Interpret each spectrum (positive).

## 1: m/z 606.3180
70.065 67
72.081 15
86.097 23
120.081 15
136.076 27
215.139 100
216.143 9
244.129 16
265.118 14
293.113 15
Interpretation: Composition C29H44N5O9+; not identified further. Class: Polypeptides. (p = 0.98). Retention 2.4 min.
Assigned peaks: 70.065 C4H8N+; 72.081 C4H10N+; 86.097 C5H12N+; 136.076 C8H10NO+; 215.139 C10H19N2O3+; 244.129 C10H18N3O4+; 265.118 C13H17N2O4+; 293.113 C14H17N2O5+

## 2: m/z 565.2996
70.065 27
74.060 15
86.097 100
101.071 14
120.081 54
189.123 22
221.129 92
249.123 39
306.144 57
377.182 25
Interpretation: Ion C26H41N6O8+, likely [M+H]+ of C26H40N6O8; structure open. Class: Polypeptides. (p = 0.94). Retention 2.3 min.
Assigned peaks: 70.065 C4H8N+; 74.060 C3H8NO+; 86.097 C5H12N+; 101.071 C4H9N2O+; 189.123 C8H17N2O3+; 221.129 C12H17N2O2+; 249.123 C13H17N2O3+; 306.144 C15H20N3O4+; 377.182 C18H25N4O5+

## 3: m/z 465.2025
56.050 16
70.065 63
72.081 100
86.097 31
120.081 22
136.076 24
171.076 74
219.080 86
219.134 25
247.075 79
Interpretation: Ion C18H33N4O8S+, likely [M+H]+ of C18H32N4O8S; structure open. (p = 0.97). Retention 1.1 min.
Chance of each structure for C18H32N4O8S [M+H]+: CSCCC(NC(=O)C(N)CC(=O)O)C(=O)NC(C(=O)NC(C(=O)O)C(C)O)C(C)C (in silico), p=15%; none of these, p=85%
Assigned peaks: 56.050 C3H6N+; 70.065 C4H8N+; 72.081 C4H10N+; 86.097 C5H12N+; 136.076 C8H10NO+; 171.076 C7H11N2O3+; 219.134 C9H19N2O4+

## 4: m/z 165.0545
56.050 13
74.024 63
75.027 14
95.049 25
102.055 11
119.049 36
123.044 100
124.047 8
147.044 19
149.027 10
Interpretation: Composition C9H9O3+; not identified further. May be an in-source fragment. (p = 0.99). Retention 0.3 min.
Assigned peaks: 95.049 C6H7O+; 119.049 C8H7O+; 123.044 C7H7O2+; 147.044 C9H7O2+

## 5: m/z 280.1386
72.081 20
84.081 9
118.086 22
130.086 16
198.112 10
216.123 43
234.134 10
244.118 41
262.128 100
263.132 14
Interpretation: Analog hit: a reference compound | CC(C)CC(NC(C=O)C(O)C(O)C(O)CO)C(=O)O | [M+H]+ | delta -14.0157 | -CH2. Ion C11H22NO7+, neutral C11H21NO7. The formula is firmer than the structure. Retention 0.3 min.
Assigned peaks: 72.081 C4H10N+; 118.086 C5H12NO2+; 198.112 C10H16NO3+; 216.123 C10H18NO4+; 234.134 C10H20NO5+; 244.118 C11H18NO5+; 262.128 C11H20NO6+

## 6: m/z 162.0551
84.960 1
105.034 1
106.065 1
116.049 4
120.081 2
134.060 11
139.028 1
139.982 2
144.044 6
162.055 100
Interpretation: Ion C9H8NO2+, likely [M+H]+ of C9H7NO2; structure open. (p = 0.95). Retention 0.5 min.
Chance of each structure for C9H7NO2 [M+H]+: 3-hydroxy-1H-quinolin-2-one, O=c1[nH]c2ccccc2cc1O, p=21%; quinoline-2,6-diol, Oc1ccc2nc(O)ccc2c1, p=4%; 2,8-Quinolinediol, O=c1ccc2cccc(O)c2[nH]1, p=3%; none of these, p=72%
Assigned peaks: 105.034 C7H5O+; 106.065 C7H8N+; 116.049 C8H6N+; 134.060 C8H8NO+; 144.044 C9H6NO+; 162.055 precursor

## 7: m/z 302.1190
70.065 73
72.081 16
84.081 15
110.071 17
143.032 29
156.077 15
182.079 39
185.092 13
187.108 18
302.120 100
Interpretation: Ion C11H21NNaO7+, likely [M+Na]+ of C11H21NO7; structure open. (p = 0.93). Retention 0.3 min.
Assigned peaks: 70.065 C4H8N+; 72.081 C4H10N+; 84.081 C5H10N+; 143.032 C4H8NaO4+; 182.079 C7H13NNaO3+; 302.120 precursor

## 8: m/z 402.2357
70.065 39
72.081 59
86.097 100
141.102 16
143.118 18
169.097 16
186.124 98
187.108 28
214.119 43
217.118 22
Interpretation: Ion C17H32N5O6+, likely [M+H]+ of C17H31N5O6; structure open. Class: Polypeptides. (p = 0.97). Retention 1.4 min.
Assigned peaks: 70.065 C4H8N+; 72.081 C4H10N+; 86.097 C5H12N+; 141.102 C7H13N2O+; 143.118 C7H15N2O+; 169.097 C8H13N2O2+; 186.124 C8H16N3O2+; 187.108 C8H15N2O3+; 214.119 C9H16N3O3+; 217.118 C9H17N2O4+

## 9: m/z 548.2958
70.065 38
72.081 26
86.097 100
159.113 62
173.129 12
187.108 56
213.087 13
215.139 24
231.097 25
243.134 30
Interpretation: Ion C23H42N5O10+, likely [M+H]+ of C23H41N5O10; structure open. (p = 0.92). Retention 1.9 min.
Chance of each structure for C23H41N5O10 [M+H]+: CC(C)CC(NC(=O)C(NC(=O)C(N)CO)C(C)C)C(=O)NC(CCC(=O)O)C(=O)NC(C(=O)O)C(C)O (in silico), p=14%; none of these, p=86%
Assigned peaks: 70.065 C4H8N+; 72.081 C4H10N+; 86.097 C5H12N+; 159.113 C7H15N2O2+; 173.129 C8H17N2O2+; 187.108 C8H15N2O3+; 213.087 C9H13N2O4+; 215.139 C10H19N2O3+; 231.097 C9H15N2O5+; 243.134 C11H19N2O4+

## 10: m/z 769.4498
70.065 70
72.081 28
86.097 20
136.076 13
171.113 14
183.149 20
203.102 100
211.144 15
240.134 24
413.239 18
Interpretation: Ion C35H61N8O11+, likely [M+H]+ of C35H60N8O11; structure open. Class: Polypeptides. (p = 0.91). Retention 2.4 min.
Assigned peaks: 70.065 C4H8N+; 72.081 C4H10N+; 86.097 C5H12N+; 136.076 C8H10NO+; 171.113 C8H15N2O2+; 183.149 C10H19N2O+; 203.102 C8H15N2O4+; 211.144 C11H19N2O2+; 240.134 C11H18N3O3+

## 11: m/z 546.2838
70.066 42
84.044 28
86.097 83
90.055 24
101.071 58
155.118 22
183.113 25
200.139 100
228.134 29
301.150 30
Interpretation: Ion C22H40N7O9+, likely [M+H]+ of C22H39N7O9; structure open. (p = 0.90). Retention 0.7 min.
Assigned peaks: 70.066 C4H8N+; 84.044 C4H6NO+; 86.097 C5H12N+; 90.055 C3H8NO2+; 101.071 C4H9N2O+; 155.118 C8H15N2O+; 183.113 C9H15N2O2+; 200.139 C9H18N3O2+; 228.134 C10H18N3O3+

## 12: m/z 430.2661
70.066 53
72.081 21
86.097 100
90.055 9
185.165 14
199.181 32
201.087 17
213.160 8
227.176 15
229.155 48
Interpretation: Ion C19H36N5O6+, likely [M+H]+ of C19H35N5O6; structure open. Class: Polypeptides. (p = 0.94). Retention 1.6 min.
Assigned peaks: 70.066 C4H8N+; 72.081 C4H10N+; 86.097 C5H12N+; 90.055 C3H8NO2+; 185.165 C10H21N2O+; 199.181 C11H23N2O+; 201.087 C8H13N2O4+; 213.160 C11H21N2O2+; 227.176 C12H23N2O2+; 229.155 C11H21N2O3+

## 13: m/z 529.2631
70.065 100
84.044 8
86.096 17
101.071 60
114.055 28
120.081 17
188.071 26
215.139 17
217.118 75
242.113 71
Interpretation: Ion C22H37N6O9+, likely [M+H]+ of C22H36N6O9; structure open. Class: Polypeptides. (p = 0.93). Retention 1.1 min.
Assigned peaks: 70.065 C4H8N+; 84.044 C4H6NO+; 86.096 C5H12N+; 101.071 C4H9N2O+; 114.055 C5H8NO2+; 188.071 C11H10NO2+; 215.139 C10H19N2O3+; 217.118 C9H17N2O4+; 242.113 C10H16N3O4+

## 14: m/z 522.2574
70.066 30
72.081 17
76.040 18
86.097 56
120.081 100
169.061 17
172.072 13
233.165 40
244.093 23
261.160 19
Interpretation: Ion C24H36N5O8+, likely [M+H]+ of C24H35N5O8; structure open. Class: Polypeptides. (p = 1.00). Retention 1.9 min.
Assigned peaks: 70.066 C4H8N+; 72.081 C4H10N+; 76.040 C2H6NO2+; 86.097 C5H12N+; 169.061 C7H9N2O3+; 172.072 C6H10N3O3+; 233.165 C14H21N2O+; 244.093 C9H14N3O5+; 261.160 C15H21N2O2+

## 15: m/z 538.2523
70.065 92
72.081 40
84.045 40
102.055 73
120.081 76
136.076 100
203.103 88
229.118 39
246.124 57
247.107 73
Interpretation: Ion C24H36N5O9+, likely [M+H]+ of C24H35N5O9; structure open. Class: Polypeptides. (p = 0.99). Retention 1.8 min.
Chance of each structure for C24H35N5O9 [M+H]+: CC(C)C(NC(=O)C(CCC(=O)O)NC(=O)C(Cc1ccc(O)cc1)NC(=O)C(N)CCC(N)=O)C(=O)O (in silico), p=21%; none of these, p=79%
Assigned peaks: 70.065 C4H8N+; 72.081 C4H10N+; 84.045 C4H6NO+; 102.055 C4H8NO2+; 136.076 C8H10NO+; 203.103 C8H15N2O4+; 229.118 C10H17N2O4+; 246.124 C13H16N3O2+; 247.107 C13H15N2O3+

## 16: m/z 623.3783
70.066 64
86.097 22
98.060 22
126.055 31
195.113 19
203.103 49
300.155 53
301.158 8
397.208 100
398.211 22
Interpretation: Ion C30H51N6O8+, likely [M+H]+ of C30H50N6O8; structure open. Class: Polypeptides. (p = 0.96). Retention 2.0 min.
Assigned peaks: 70.066 C4H8N+; 86.097 C5H12N+; 98.060 C5H8NO+; 126.055 C6H8NO2+; 195.113 C10H15N2O2+; 203.103 C8H15N2O4+; 300.155 C13H22N3O5+; 397.208 C18H29N4O6+

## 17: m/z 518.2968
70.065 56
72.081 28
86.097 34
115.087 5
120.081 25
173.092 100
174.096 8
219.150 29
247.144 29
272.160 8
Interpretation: Ion C26H40N5O6+, likely [M+H]+ of C26H39N5O6; structure open. Class: Polypeptides. (p = 0.99). Retention 2.4 min.
Chance of each structure for C26H39N5O6 [M+H]+: CC(C)C(NC(=O)C(N)Cc1ccccc1)C(=O)NC(C(=O)N1CCCC1C(=O)NCC(=O)O)C(C)C (in silico), p=15%; none of these, p=85%
Assigned peaks: 70.065 C4H8N+; 72.081 C4H10N+; 86.097 C5H12N+; 115.087 C5H11N2O+; 173.092 C7H13N2O3+; 219.150 C13H19N2O+; 247.144 C14H19N2O2+; 272.160 C12H22N3O4+

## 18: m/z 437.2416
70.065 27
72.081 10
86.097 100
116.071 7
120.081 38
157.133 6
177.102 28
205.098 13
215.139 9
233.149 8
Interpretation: Ion C21H33N4O6+, likely [M+H]+ of C21H32N4O6; structure open. Class: Polypeptides. (p = 0.91). Retention 2.3 min.
Assigned peaks: 70.065 C4H8N+; 72.081 C4H10N+; 86.097 C5H12N+; 116.071 C5H10NO2+; 157.133 C8H17N2O+; 177.102 C10H13N2O+; 205.098 C11H13N2O2+; 215.139 C10H19N2O3+; 233.149 C10H21N2O4+

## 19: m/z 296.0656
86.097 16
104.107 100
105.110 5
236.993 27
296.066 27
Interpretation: Glycero-3-phosphocholine, C[N+](C)(C)CCOP(=O)([O-])OCC(O)CO; C8H20NO6P, [M+K]+. No standard was run. Class: Glycerophospholipids. (p = 0.95). Retention 0.3 min.
Chance of each structure for C8H20NO6P [M+K]+: Glycero-3-phosphocholine, C[N+](C)(C)CCOP(=O)([O-])OCC(O)CO, p=95%; none of these, p=5%
Assigned peaks: 86.097 C5H12N+; 104.107 C5H14NO+ choline; 236.993 C5H11KO6P+ (piece *CCOP(=O)([O-])OCC(O)CO); 296.066 precursor

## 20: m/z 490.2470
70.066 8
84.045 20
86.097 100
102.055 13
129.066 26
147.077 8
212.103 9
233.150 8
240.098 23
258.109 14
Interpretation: Ion C20H36N5O9+, likely [M+H]+ of C20H35N5O9; structure open. (p = 0.98). Retention 0.7 min.
Assigned peaks: 70.066 C4H8N+; 84.045 C4H6NO+; 86.097 C5H12N+; 102.055 C4H8NO2+; 129.066 C5H9N2O2+; 147.077 C5H11N2O3+; 212.103 C9H14N3O3+; 233.150 C10H21N2O4+; 240.098 C10H14N3O4+; 258.109 C10H16N3O5+

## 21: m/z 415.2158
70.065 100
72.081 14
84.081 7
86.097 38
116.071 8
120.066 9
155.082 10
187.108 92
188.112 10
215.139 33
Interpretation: Ion C18H31N4O7+, likely [M+H]+ of C18H30N4O7; structure open. (p = 0.94). Retention 0.8 min.
Assigned peaks: 70.065 C4H8N+; 72.081 C4H10N+; 84.081 C5H10N+; 86.097 C5H12N+; 116.071 C5H10NO2+; 155.082 C7H11N2O2+; 187.108 C8H15N2O3+; 215.139 C10H19N2O3+

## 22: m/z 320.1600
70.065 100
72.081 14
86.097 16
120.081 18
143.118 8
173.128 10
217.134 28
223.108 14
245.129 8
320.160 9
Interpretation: Composition C16H22N3O4+; not identified further. Class: Polypeptides. (p = 1.00). Retention 1.1 min.
Assigned peaks: 70.065 C4H8N+; 72.081 C4H10N+; 86.097 C5H12N+; 143.118 C7H15N2O+; 173.128 C8H17N2O2+; 217.134 C13H17N2O+; 223.108 C11H15N2O3+; 245.129 C14H17N2O2+; 320.160 precursor

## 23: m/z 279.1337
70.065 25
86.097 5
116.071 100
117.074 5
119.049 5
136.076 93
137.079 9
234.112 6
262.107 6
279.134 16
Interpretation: Composition C14H19N2O4+; not identified further. Class: Carboxylic acids and derivatives. May be an in-source fragment. (p = 1.00). Retention 0.7 min.
Assigned peaks: 70.065 C4H8N+; 86.097 C5H12N+; 116.071 C5H10NO2+; 119.049 C8H7O+; 136.076 C8H10NO+; 234.112 C13H16NO3+; 262.107 C14H16NO4+; 279.134 precursor

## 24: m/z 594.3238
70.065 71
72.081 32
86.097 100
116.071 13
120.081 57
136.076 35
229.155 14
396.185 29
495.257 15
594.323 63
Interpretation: Ion C25H45N7NaO8+, likely [M+Na]+ of C25H45N7O8; structure open. This ion alone may not settle the call. (p = 0.91). Retention 2.3 min.
Assigned peaks: 70.065 C4H8N+; 72.081 C4H10N+; 86.097 C5H12N+; 116.071 C5H10NO2+; 136.076 C8H10NO+; 495.257 C22H35N6O7+; 594.323 precursor

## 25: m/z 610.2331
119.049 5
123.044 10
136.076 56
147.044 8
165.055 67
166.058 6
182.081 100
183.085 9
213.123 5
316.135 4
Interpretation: No annotation. Retention 0.4 min.

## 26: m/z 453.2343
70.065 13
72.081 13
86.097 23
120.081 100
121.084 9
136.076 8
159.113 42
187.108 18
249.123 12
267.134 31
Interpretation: Ion C21H33N4O7+, likely [M+H]+ of C21H32N4O7; structure open. (p = 0.90). Retention 1.9 min.
Chance of each structure for C21H32N4O7 [M+H]+: CC(C)C(NC(=O)C(N)CO)C(=O)NC(Cc1ccccc1)C(=O)NC(C(=O)O)C(C)O (in silico), p=13%; none of these, p=87%
Assigned peaks: 70.065 C4H8N+; 72.081 C4H10N+; 86.097 C5H12N+; 136.076 C8H10NO+; 159.113 C7H15N2O2+; 187.108 C8H15N2O3+; 249.123 C13H17N2O3+; 267.134 C13H19N2O4+

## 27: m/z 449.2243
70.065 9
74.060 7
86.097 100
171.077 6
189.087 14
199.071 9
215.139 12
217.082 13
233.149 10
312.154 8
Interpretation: Ion C18H33N4O9+, likely [M+H]+ of C18H32N4O9; structure open. Class: Polypeptides. (p = 0.95). Retention 0.7 min.
Assigned peaks: 70.065 C4H8N+; 74.060 C3H8NO+; 86.097 C5H12N+; 171.077 C7H11N2O3+; 189.087 C7H13N2O4+; 199.071 C8H11N2O4+; 215.139 C10H19N2O3+; 217.082 C8H13N2O5+; 233.149 C10H21N2O4+; 312.154 C14H22N3O5+

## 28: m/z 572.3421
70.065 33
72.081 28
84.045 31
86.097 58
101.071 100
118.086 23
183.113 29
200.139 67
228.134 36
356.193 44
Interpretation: Ion C25H46N7O8+, likely [M+H]+ of C25H45N7O8; structure open. (p = 0.97). Retention 2.3 min.
Assigned peaks: 70.065 C4H8N+; 72.081 C4H10N+; 84.045 C4H6NO+; 86.097 C5H12N+; 101.071 C4H9N2O+; 118.086 C5H12NO2+; 183.113 C9H15N2O2+; 200.139 C9H18N3O2+; 228.134 C10H18N3O3+; 356.193 C15H26N5O5+

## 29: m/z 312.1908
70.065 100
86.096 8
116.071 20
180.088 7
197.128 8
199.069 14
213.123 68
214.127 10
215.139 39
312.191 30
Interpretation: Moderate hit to Val-pro-pro, CC(C)C(N)C(=O)N1CCCC1C(=O)N1CCCC1C(=O)O; C15H25N3O4 as [M+H]+. The formula is firmer than the structure. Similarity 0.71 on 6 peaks. Retention 0.7 min.
Assigned peaks: 70.065 C4H8N+; 116.071 C5H10NO2+; 197.128 C10H17N2O2+; 213.123 C10H17N2O3+; 312.191 precursor

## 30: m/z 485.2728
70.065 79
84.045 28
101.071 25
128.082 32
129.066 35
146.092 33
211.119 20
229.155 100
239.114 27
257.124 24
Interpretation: Ion C21H37N6O7+, likely [M+H]+ of C21H36N6O7; structure open. (p = 0.97). Retention 1.2 min.
Chance of each structure for C21H36N6O7 [M+H]+: CCC(C)C(NC(=O)C1CCCN1C(=O)C(CCC(N)=O)NC(=O)C(N)CCC(N)=O)C(=O)O (in silico), p=11%; CC(C)CC(NC(=O)C1CCCN1C(=O)C(CCC(N)=O)NC(=O)C(N)CCC(N)=O)C(=O)O (in silico), p=6%; none of these, p=83%
Assigned peaks: 70.065 C4H8N+; 84.045 C4H6NO+; 101.071 C4H9N2O+; 128.082 C5H10N3O+; 129.066 C5H9N2O2+; 146.092 C5H12N3O2+; 211.119 C9H15N4O2+; 229.155 C11H21N2O3+; 239.114 C10H15N4O3+; 257.124 C10H17N4O4+

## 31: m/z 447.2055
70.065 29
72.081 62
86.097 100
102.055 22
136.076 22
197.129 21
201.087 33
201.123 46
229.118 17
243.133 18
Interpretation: Ion C18H31N4O9+, likely [M+H]+ of C18H30N4O9; structure open. (p = 0.91). Retention 1.3 min.
Assigned peaks: 70.065 C4H8N+; 72.081 C4H10N+; 86.097 C5H12N+; 102.055 C4H8NO2+; 136.076 C8H10NO+; 197.129 C10H17N2O2+; 201.087 C8H13N2O4+; 201.123 C9H17N2O3+; 229.118 C10H17N2O4+; 243.133 C11H19N2O4+

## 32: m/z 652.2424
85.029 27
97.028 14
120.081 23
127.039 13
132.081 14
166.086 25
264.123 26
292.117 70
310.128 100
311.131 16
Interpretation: Composition C27H42NO17+; not identified further. (p = 1.00). Retention 0.6 min.
Assigned peaks: 85.029 C4H5O2+; 97.028 C5H5O2+; 127.039 C6H7O3+; 132.081 C9H10N+; 166.086 C9H12NO2+; 264.123 C14H18NO4+; 292.117 C15H18NO5+; 310.128 C15H20NO6+

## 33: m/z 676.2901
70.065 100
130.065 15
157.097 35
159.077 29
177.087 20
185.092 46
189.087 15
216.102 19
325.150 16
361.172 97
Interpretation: Ion C30H42N7O11+, likely [M+H]+ of C30H41N7O11; structure open. (p = 0.92). Retention 1.8 min.
Assigned peaks: 70.065 C4H8N+; 130.065 C9H8N+; 157.097 C7H13N2O2+; 159.077 C6H11N2O3+; 177.087 C6H13N2O4+; 185.092 C8H13N2O3+; 216.102 C13H14NO2+

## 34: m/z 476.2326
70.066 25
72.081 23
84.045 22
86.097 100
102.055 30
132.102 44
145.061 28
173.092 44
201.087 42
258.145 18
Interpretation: Ion C19H34N5O9+, likely [M+H]+ of C19H33N5O9; structure open. Class: Polypeptides. (p = 0.91). Retention 1.1 min.
Assigned peaks: 70.066 C4H8N+; 72.081 C4H10N+; 84.045 C4H6NO+; 86.097 C5H12N+; 102.055 C4H8NO2+; 132.102 C6H14NO2+; 145.061 C5H9N2O3+; 173.092 C7H13N2O3+; 201.087 C8H13N2O4+; 258.145 C11H20N3O4+

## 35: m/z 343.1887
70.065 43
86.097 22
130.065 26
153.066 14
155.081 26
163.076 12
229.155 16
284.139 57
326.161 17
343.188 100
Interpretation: Ion C17H23N6O2+, likely [M+H]+ of C17H22N6O2; structure open. (p = 0.90). Retention 1.2 min.
Chance of each structure for C17H22N6O2 [M+H]+: NC(N)=NCCCC1NC(=O)C(Cc2c[nH]c3ccccc23)NC1=O, p=50%; none of these, p=50%
Assigned peaks: 70.065 C4H8N+; 86.097 C5H12N+; 130.065 C9H8N+; 153.066 C7H9N2O2+; 155.081 C7H11N2O2+; 163.076 C10H11O2+; 284.139 C16H18N3O2+; 326.161 C17H20N5O2+; 343.188 precursor

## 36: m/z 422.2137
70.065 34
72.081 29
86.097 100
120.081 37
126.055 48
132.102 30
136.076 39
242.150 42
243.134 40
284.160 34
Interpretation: Composition C17H32N3O9+; not identified further. This ion alone may not settle the call. (p = 0.91). Retention 1.2 min.
Assigned peaks: 70.065 C4H8N+; 72.081 C4H10N+; 86.097 C5H12N+; 126.055 C6H8NO2+; 132.102 C6H14NO2+; 136.076 C8H10NO+; 242.150 C11H20N3O3+; 243.134 C11H19N2O4+; 284.160 C13H22N3O4+

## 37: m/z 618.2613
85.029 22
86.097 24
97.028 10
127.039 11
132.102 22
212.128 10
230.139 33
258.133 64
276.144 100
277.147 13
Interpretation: Composition C24H44NO17+; not identified further. (p = 0.99). Retention 0.4 min.
Assigned peaks: 85.029 C4H5O2+; 86.097 C5H12N+; 97.028 C5H5O2+; 127.039 C6H7O3+; 132.102 C6H14NO2+; 212.128 C11H18NO3+; 230.139 C11H20NO4+; 258.133 C12H20NO5+; 276.144 C12H22NO6+

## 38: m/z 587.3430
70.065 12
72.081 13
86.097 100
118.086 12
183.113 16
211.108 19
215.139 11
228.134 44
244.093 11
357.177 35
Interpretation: Ion C26H47N6O9+, likely [M+H]+ of C26H46N6O9; structure open. Class: Polypeptides. (p = 0.99). Retention 2.3 min.
Assigned peaks: 70.065 C4H8N+; 72.081 C4H10N+; 86.097 C5H12N+; 118.086 C5H12NO2+; 183.113 C9H15N2O2+; 211.108 C10H15N2O3+; 215.139 C10H19N2O3+; 228.134 C10H18N3O3+; 244.093 C9H14N3O5+; 357.177 C15H25N4O6+

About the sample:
Species: Mus musculus
Mass spectrometer: Q Exactive
Material: feces
Method: C18 UHPLC, Q Exactive, positive mode
Strain: C57BL/6N
Title: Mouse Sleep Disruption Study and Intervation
